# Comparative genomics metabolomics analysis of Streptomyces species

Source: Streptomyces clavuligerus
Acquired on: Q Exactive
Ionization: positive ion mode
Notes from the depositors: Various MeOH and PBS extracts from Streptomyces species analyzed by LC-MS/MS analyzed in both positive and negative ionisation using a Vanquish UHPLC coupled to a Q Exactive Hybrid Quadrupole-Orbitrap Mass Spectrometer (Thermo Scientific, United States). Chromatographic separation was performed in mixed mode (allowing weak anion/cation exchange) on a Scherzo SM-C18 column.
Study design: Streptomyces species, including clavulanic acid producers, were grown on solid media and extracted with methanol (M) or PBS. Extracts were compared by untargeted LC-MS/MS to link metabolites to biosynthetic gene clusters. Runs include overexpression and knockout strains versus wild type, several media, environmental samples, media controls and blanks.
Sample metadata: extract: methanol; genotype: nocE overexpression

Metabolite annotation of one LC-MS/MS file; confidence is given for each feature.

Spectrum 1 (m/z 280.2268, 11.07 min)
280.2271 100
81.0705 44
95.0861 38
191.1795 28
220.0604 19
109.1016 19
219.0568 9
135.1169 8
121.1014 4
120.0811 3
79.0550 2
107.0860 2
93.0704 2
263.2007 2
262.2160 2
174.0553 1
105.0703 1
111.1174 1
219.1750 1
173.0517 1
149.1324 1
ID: Main product ions: 191.1795 C14H23+, 109.1016 C8H13+, 95.0861 C7H11+, 81.0705 C6H9+. Ion formula C17H30NO2+; adduct and structure open.

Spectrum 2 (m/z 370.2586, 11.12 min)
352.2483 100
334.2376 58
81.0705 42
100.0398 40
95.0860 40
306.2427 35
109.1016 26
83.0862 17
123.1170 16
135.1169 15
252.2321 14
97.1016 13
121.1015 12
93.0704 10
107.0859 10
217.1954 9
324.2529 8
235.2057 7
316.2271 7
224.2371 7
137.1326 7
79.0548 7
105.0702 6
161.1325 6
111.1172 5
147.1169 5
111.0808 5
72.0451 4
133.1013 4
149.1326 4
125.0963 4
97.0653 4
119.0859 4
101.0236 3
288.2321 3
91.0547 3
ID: Main product ions: 352.2483 C20H34NO4+, 334.2376 C20H32NO3+, 100.0398 C4H6NO2+, 81.0705 C6H9+. Ion C20H36NO5+, likely [M+H]+ of C20H35NO5; structure open.

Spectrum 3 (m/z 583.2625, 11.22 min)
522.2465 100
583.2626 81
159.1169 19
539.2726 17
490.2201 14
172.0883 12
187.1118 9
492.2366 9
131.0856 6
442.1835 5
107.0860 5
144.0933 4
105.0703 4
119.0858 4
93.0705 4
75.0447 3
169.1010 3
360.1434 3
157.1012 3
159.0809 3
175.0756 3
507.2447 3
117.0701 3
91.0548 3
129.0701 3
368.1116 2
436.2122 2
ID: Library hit: Geldanamycin; C29H40N2O9; [M+Na]+; C1(O)C(C)C=C(C)C(OC(N)=O)C(OC)C=CC=C(C)C(=O)Nc2cc(O)c(OC)c(c2O)C=C(C)CC1OC.

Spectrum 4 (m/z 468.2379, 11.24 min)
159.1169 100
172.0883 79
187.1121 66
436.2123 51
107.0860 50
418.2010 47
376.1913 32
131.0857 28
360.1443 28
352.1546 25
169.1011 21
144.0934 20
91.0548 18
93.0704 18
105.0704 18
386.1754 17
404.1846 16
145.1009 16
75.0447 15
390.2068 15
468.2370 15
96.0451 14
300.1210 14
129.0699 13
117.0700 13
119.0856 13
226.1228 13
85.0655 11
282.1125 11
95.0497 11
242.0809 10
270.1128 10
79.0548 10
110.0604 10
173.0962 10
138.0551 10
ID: Ion formula C27H34NO6+; adduct and structure open.
Chance of each structure for C27H37NO8 [M+H-2H2O]+: COC1CCC=C(C)C(=O)NC2=CC(=O)C(=O)C(=C2O)C2OC(C(C)C=C(C)C1O)C(OC)CC2C 0.16; none of these 0.84

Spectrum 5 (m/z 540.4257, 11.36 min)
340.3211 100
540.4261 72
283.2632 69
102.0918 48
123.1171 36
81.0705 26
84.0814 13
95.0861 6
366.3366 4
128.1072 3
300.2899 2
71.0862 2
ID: Peaks explained: 340.3211 C21H42NO2+, 283.2632 C18H35O2+. Ion formula C31H58NO6+; adduct and structure open.

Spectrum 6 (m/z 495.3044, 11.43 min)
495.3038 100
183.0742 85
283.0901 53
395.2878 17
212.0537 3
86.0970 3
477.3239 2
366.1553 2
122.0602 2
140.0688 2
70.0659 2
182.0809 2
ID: Unassigned.

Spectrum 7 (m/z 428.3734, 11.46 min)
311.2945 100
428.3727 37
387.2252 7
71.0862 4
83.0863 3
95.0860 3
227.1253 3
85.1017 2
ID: Ion formula C25H50NO4+; adduct and structure open.

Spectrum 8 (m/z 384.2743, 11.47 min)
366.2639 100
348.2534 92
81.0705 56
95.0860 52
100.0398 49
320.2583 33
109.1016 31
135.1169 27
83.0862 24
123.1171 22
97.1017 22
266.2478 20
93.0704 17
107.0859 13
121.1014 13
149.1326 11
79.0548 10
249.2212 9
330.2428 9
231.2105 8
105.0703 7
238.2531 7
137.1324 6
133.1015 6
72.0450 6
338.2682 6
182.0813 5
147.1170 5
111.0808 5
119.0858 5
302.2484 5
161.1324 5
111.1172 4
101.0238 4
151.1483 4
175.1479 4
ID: Main product ions: 366.2639 C21H36NO4+, 348.2534 C21H34NO3+, 320.2583 C20H34NO2+, 100.0398 C4H6NO2+, 95.0860 C7H11+, 81.0705 C6H9+. Ion formula C21H38NO5+; adduct and structure open.

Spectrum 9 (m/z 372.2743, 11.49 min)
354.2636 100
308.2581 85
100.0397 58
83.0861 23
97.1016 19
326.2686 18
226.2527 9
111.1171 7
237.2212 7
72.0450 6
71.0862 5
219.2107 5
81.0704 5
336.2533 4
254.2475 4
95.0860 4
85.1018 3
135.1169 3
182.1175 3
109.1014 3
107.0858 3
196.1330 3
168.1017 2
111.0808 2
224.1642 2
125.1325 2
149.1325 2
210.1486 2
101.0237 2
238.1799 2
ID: Assigned ions: 354.2636 C20H36NO4+, 308.2581 C19H34NO2+, 100.0397 C4H6NO2+. Ion C20H38NO5+, likely [M+H]+ of C20H37NO5; structure open.
Chance of each structure for C20H37NO5 [M+H]+: CCCCCCCCCCCCCCC(NC(=O)CCC(=O)O)C(=O)O (in silico) 0.18; none of these 0.82

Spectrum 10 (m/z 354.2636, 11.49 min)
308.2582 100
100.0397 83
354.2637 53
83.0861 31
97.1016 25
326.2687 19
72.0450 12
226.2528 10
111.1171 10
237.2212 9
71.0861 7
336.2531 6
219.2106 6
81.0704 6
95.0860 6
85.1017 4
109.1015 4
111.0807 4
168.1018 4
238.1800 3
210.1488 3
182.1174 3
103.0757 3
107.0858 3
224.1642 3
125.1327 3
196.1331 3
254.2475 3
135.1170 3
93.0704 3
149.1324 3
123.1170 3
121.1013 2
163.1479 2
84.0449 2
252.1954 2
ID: Ion formula C20H36NO4+; adduct and structure open. Possibly an in-source product of 9.

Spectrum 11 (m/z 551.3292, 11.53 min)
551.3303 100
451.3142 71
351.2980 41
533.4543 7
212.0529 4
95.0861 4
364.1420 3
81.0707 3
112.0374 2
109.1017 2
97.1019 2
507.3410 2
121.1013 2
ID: Ion C27H48N2NaO8+, likely [M+Na]+ of C27H48N2O8; structure open.

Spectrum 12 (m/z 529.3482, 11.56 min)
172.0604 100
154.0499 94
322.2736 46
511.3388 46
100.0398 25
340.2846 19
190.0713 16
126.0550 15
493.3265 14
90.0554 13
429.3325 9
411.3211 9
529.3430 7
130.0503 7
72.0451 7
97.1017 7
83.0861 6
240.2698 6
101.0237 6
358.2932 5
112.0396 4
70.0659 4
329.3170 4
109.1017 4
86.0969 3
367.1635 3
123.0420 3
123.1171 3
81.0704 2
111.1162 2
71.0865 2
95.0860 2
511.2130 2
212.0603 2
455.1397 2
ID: Ion C27H49N2O8+, likely [M+H]+ of C27H48N2O8; structure open. Likely class: Carboxylic acids and derivatives.

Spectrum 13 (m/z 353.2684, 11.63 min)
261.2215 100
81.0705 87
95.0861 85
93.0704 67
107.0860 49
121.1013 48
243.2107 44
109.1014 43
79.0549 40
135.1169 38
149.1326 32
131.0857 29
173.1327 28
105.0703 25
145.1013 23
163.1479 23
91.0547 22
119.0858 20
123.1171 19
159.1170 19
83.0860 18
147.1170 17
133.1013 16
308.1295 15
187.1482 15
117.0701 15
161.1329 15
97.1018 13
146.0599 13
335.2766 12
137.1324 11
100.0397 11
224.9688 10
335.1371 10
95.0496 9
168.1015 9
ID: Lipid MG 18:3 (C21H36O4, [M+H]+); chains and positions are not fixed.

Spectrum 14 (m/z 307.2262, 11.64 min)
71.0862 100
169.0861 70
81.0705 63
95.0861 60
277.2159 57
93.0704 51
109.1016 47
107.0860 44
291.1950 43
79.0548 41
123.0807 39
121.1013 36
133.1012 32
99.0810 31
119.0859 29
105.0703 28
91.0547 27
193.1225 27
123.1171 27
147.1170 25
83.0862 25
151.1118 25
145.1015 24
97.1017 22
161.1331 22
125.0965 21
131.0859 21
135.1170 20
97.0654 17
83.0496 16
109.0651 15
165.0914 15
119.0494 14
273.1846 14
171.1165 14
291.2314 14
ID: Main product ions: 169.0861 C9H13O3+, 81.0705 C6H9+, 71.0862 C5H11+. Ion formula C19H31O3+; adduct and structure open.

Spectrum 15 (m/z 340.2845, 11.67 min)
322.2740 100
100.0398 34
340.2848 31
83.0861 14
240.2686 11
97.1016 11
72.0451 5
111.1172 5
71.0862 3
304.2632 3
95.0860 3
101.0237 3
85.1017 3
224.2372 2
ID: Ion C20H38NO3+, likely [M+H]+ of C20H37NO3; structure open.
Chance of each structure for C20H37NO3 [M+H]+: CCCCCCC=CCCCCCCCCNC(=O)CCC(=O)O (in silico) 0.20; none of these 0.80

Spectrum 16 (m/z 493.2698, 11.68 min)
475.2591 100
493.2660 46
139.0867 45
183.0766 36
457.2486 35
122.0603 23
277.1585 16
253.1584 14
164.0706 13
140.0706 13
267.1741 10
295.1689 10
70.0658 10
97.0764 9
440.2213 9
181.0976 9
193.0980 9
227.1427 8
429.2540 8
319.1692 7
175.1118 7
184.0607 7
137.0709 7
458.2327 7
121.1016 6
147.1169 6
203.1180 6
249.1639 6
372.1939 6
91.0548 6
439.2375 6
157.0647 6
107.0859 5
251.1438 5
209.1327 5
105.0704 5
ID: Ion C29H37N2O5+, likely [M+H]+ of C29H36N2O5; structure open.
Chance of each structure for C29H36N2O5 [M+H]+: CC(=O)C1C(C)CC2C1C=CC1C3CC=CC(=O)NCCCc4[nH]c(O)c(c4O)C(=O)C=CC3CC12 0.34; none of these 0.66

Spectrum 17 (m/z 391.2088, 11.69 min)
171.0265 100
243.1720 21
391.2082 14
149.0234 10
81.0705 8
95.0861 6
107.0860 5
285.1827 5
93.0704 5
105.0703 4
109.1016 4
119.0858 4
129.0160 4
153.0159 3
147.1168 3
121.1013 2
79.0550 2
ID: Fragment formulas: 243.1720 C15H24NaO+, 171.0265 C5H8NaO5+, 149.0234 C8H5O3+, 107.0860 C8H11+, 95.0861 C7H11+, 81.0705 C6H9+. Ion C20H32NaO6+, likely [M+Na]+ of C20H32O6; structure open.

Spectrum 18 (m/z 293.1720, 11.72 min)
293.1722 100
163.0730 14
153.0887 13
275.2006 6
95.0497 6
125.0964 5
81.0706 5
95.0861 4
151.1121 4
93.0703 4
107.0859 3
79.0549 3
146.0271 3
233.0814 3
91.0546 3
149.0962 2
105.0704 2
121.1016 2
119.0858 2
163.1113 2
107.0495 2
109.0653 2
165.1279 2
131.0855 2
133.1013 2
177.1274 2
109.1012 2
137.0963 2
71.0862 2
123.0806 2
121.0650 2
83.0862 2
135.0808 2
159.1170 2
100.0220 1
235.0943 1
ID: Ion C15H26NaO4+, likely [M+Na]+ of C15H26O4; structure open.
